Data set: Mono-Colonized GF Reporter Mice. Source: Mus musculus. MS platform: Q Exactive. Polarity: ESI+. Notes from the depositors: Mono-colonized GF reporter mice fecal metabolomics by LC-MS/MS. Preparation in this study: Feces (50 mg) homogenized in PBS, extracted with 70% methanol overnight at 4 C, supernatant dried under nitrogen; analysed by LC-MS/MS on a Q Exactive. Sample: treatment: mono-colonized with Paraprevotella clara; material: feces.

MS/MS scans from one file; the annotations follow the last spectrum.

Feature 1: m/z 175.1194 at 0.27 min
70.0655; 100.00 = C4H8N+ | 175.1193; 93.21 = C6H15N4O2+ precursor | 116.0708; 77.54 = C5H10NO2+ (CH5N3 lost) | 60.0561; 75.20 | 130.0979; 29.81 = C5H12N3O+ (CH3NO lost) | 158.0925; 25.54 = C6H12N3O2+ (NH3 lost) | 112.0759; 19.41 | 72.0811; 9.09 = C4H10N+ | 130.0868; 8.59 | 114.0552; 8.41
Feature 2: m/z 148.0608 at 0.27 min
84.0445; 100.00 = C4H6NO+ (CH2O2 + H2O lost) | 130.0502; 35.16 = C5H8NO3+ (H2O lost) | 102.0551; 29.74 = C4H8NO2+ (CH2O2 lost) | 88.0394; 13.21 | 84.0809; 11.98 | 148.0607; 7.06 = C5H10NO4+ precursor | 130.0866; 5.36 | 85.0479; 4.89
Feature 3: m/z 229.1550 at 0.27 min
229.1548; 100.00 = C11H21N2O3+ precursor | 70.0655; 60.79 = C4H8N+ | 142.0866; 12.84 = C7H12NO2+ (C4H9NO lost) | 105.0371; 11.07 | 132.0659; 10.71 = C5H10NO3+ (C6H11N lost) | 114.0664; 9.89 | 116.0708; 8.67 = C5H10NO2+ | 212.1032; 6.06 | 166.0477; 5.89 | 166.0866; 5.30 = C9H12NO2+ (C2H9NO lost)
Feature 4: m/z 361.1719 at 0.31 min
361.1721; 100.00 = C14H25N4O7+ precursor | 84.0809; 65.62 = C5H10N+ | 215.0530; 57.47 | 72.0811; 35.79 = C4H10N+ | 70.0655; 35.57 = C4H8N+ | 85.0286; 25.46 = C4H5O2+ | 130.0866; 21.78 = C6H12NO2+ | 147.0768; 21.40 = C5H11N2O3+ | 188.0356; 20.28 | 130.0503; 19.65 = C5H8NO3+
Feature 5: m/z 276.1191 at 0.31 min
213.0874; 100.00 = C9H13N2O4+ (CH5NO2 lost) | 84.0810; 30.69 = C5H10N+ | 84.0446; 30.37 = C4H6NO+ | 195.0771; 30.32 = C9H11N2O3+ (CH7NO3 lost) | 130.0503; 26.15 = C5H8NO3+ | 166.0537; 16.61 | 167.0818; 15.81 = C8H11N2O2+ | 130.0867; 15.34 = C6H12NO2+ | 259.0749; 12.38 | 102.0552; 11.93 = C4H8NO2+
Feature 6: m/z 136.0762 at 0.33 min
91.0543; 100.00 = C7H7+ (CH3NO lost) | 136.0761; 90.62 = C8H10NO+ precursor | 119.0494; 67.14 = C8H7O+ (NH3 lost) | 121.0650; 9.41 | 92.0577; 8.11 | 95.0605; 7.31 | 120.0529; 6.38 | 71.0494; 5.96 = C4H7O+ (C4H3N lost) | 118.0654; 4.61 = C8H8N+ (H2O lost) | 96.0445; 3.48
Feature 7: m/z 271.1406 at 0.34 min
271.1404; 100.00 = C11H19N4O4+ precursor | 166.0978; 59.28 = C8H12N3O+ | 70.0655; 35.77 = C4H8N+ | 229.1297; 25.12 = C9H17N4O3+ (C2H2O lost) | 114.0665; 21.53 = C4H8N3O+ | 116.0709; 20.89 = C5H10NO2+ | 84.0810; 14.16 = C5H10N+ | 253.1296; 11.83 = C11H17N4O3+ (H2O lost) | 158.0815; 8.68 = C7H12NO3+ | 105.0371; 8.23
Feature 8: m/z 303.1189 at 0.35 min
257.1135; 100.00 = C11H17N2O5+ (CH2O2 lost) | 84.0810; 74.02 = C5H10N+ | 116.0709; 67.58 = C5H10NO2+ | 86.0966; 54.64 = C5H12N+ | 72.0811; 48.22 = C4H10N+ | 303.1187; 40.84 = C12H19N2O7+ precursor | 70.0655; 31.57 = C4H8N+ | 194.0819; 30.47 = C10H12NO3+ | 174.0141; 26.59 | 243.1705; 25.02

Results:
1 (175.1194): Neutral formula C6H14N4O2 ([M+H]+); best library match Arginine, SMILES N=C(N)NCCCC(N)C(=O)O. Regioisomers cannot be ruled out by MS2. Compound class: Organic acids and derivatives > Carboxylic acids and derivatives.
2 (148.0608): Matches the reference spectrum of glutamic acid. Formula C5H9NO4, ion [M+H]+, structure NC(CCC(=O)O)C(=O)O. (Organic acids and derivatives > Carboxylic acids and derivatives)
3 (229.1550): Ion formula C11H21N2O3+; adduct and structure open.
Possible structures for C11H20N2O3 [M]+ (probability): Tmap, CC(C(=O)N1CCCC1C(=O)[O-])[N+](C)(C)C (0.11) | not listed (0.89)
4 (361.1719): Likely formula C14H24N4O7 ([M+H]+, ion C14H25N4O7+).
5 (276.1191): Likely formula C10H17N3O6 ([M+H]+, ion C10H18N3O6+).
6 (136.0762): Ion formula C8H10NO+; adduct and structure open. May be an in-source fragment.
7 (271.1406): Likely formula C11H18N4O4 ([M+H]+, ion C11H19N4O4+). Likely class: Carboxylic acids and derivatives.
Possible structures for C11H18N4O4 [M+H]+ (probability): CC(=O)NC(CCCN=C1NC(=O)C(C)N1)C(=O)O (in silico) (0.20) | not listed (0.80)
8 (303.1189): Likely formula C12H18N2O7 ([M+H]+, ion C12H19N2O7+).
